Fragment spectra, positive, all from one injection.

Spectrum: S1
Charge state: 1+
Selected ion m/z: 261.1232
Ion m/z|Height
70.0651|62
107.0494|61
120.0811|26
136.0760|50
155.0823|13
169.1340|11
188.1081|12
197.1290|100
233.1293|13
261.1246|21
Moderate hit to cyclo(tyrosyl-prolyl), O=C1C(Cc2ccc(O)cc2)N=C(O)C2CCCN12; C14H16N2O3 as [M+H]+. The formula is firmer than the structure. Compound class: Organic acids and derivatives > Carboxylic acids and derivatives. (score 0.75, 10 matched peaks). Eluted at 6.1 min.
Fragment ions: 70.0651: C4H8N+; 107.0494: C7H7O+; 120.0811: C8H10N+; 136.0760: C8H10NO+; 155.0823: C7H11N2O2+; 261.1246: C14H17N2O3+ (precursor)

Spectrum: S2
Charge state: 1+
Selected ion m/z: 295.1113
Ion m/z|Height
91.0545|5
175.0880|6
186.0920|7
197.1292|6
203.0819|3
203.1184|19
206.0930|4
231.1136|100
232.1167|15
Likely formula C14H18N2O3S ([M+H]+, ion C14H19N2O3S+). Class: Carboxylic acids and derivatives. (p = 0.90). Eluted at 6.3 min.
Fragment ions: 91.0545: C7H7+; 186.0920: C12H12NO+; 197.1292: C10H17N2O2+ (C4H2OS lost); 203.1184: C12H15N2O+ (C2H4O2S lost); 231.1136: C13H15N2O2+ (CH4OS lost)

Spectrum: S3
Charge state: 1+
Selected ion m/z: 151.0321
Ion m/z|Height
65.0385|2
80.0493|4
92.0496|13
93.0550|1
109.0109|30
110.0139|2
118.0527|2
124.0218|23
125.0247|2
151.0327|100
[M+H]+ of 2-Aminobenzothiazole (C7H6N2S); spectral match. Nc1nc2ccccc2s1. Belongs to Benzothiazoles. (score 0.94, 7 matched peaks). Eluted at 6.0 min.
Fragment ions: 65.0385: C5H5+ (C2H2N2S lost); 80.0493: C5H6N+ (C2HNS lost); 92.0496: C6H6N+ (CHNS lost); 109.0109: C6H5S+ (CH2N2 lost); 124.0218: C6H6NS+ (HCN lost); 151.0327: C7H7N2S+ (precursor)

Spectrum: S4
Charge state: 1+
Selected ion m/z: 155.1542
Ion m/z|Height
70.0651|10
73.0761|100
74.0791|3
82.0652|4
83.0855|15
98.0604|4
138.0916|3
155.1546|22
Likely formula C9H18N2 ([M+H]+, ion C9H19N2+). Class: Organonitrogen compounds. (p = 0.86). Eluted at 6.2 min.
Fragment ions: 70.0651: C4H8N+ (C5H11N lost); 73.0761: C3H9N2+ (C6H10 lost); 82.0652: C5H8N+ (C4H11N lost); 83.0855: C6H11+ (C3H8N2 lost); 155.1546: C9H19N2+ (precursor)

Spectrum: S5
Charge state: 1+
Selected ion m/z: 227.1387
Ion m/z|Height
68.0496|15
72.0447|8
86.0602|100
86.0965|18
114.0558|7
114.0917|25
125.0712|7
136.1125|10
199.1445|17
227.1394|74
cyclo(L-Leu-L-4-Hyp), C11H18N2O3, [M+H]+, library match (level 2). SMILES CC(C)CC1NC(=O)C2CC(O)CN2C1=O Regioisomers cannot be ruled out by MS2. Compound class: Carboxylic acids and derivatives. Eluted at 6.0 min.
Fragment ions: 68.0496: C4H6N+; 72.0447: C3H6NO+; 86.0602: C4H8NO+; 86.0965: C5H12N+; 114.0558: C5H8NO2+; 114.0917: C6H12NO+; 136.1125: C9H14N+ (C2H5NO3 lost); 199.1445: C10H19N2O2+ (CO lost); 227.1394: C11H19N2O3+ (precursor)

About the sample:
Source: Pseudomonas aurantiaca
Mass spectrometer: maXis
Preparation in this study: Cultures grown in DMBgly, KsB, MM9 or R4 media; extracts analysed by LC-MS/MS on a maXis qTOF.
Sample: strain: PB-St2; medium: KsB
Dataset: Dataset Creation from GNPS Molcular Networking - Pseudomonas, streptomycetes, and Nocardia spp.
